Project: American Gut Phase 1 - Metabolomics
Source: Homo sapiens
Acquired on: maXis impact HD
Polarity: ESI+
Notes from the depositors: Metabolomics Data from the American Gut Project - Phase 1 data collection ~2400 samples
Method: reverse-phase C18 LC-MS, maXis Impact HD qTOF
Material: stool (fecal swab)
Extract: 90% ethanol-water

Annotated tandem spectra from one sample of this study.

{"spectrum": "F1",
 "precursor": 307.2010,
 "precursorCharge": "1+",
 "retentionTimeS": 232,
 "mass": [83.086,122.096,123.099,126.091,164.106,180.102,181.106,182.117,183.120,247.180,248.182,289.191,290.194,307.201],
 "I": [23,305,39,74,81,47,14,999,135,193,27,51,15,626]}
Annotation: Tentative composition C17H27N2O3+.
Peak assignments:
- 122.096 C8H12N+ (loss of C9H15NO3)
- 126.091 C7H12NO+ (loss of C10H15NO2)
- 164.106 C10H14NO+ (loss of C7H13NO2)
- 182.117 C10H16NO2+ (loss of C7H11NO)
- 247.180 C15H23N2O+ (loss of C2H4O2)
- 307.201 precursor

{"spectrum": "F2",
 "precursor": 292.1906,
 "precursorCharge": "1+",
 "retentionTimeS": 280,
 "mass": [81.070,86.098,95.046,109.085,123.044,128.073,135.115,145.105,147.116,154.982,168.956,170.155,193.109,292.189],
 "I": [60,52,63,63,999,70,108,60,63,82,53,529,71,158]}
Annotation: Composition C17H26NO3+; not identified further.
Peak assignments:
- 81.070 C6H9+
- 123.044 C7H7O2+ (loss of C10H19NO)
- 147.116 C11H15+ (loss of C6H11NO3)
- 292.189 precursor

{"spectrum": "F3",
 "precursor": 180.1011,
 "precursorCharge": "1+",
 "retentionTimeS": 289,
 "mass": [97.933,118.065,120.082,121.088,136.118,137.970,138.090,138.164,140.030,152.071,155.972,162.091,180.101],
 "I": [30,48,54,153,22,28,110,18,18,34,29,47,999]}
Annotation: Likely formula C10H13NO2 ([M+H]+, ion C10H14NO2+).
Candidates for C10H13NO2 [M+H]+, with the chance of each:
- phenacetin, CCOc1ccc(NC(C)=O)cc1: 29%
- none of these: 71%
Peak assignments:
- 118.065 C8H8N+ (loss of C2H6O2)
- 121.088 C8H11N+•
- 138.090 C8H12NO+ (loss of C2H2O)
- 162.091 C10H12NO+ (loss of H2O)
- 180.101 precursor

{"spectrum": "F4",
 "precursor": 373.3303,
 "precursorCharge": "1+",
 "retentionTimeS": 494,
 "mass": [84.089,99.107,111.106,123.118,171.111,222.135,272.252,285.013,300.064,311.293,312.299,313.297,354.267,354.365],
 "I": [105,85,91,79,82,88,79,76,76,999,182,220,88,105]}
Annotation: Likely formula C22H44O4 ([M+H]+, ion C22H45O4+).
Candidates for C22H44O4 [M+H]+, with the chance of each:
- 2-(2-hydroxyethoxy)ethyl octadecanoate, CCCCCCCCCCCCCCCCCC(=O)OCCOCCO: 50%
- none of these: 50%
Peak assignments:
- 311.293 C20H39O2+ (loss of C2H6O2)
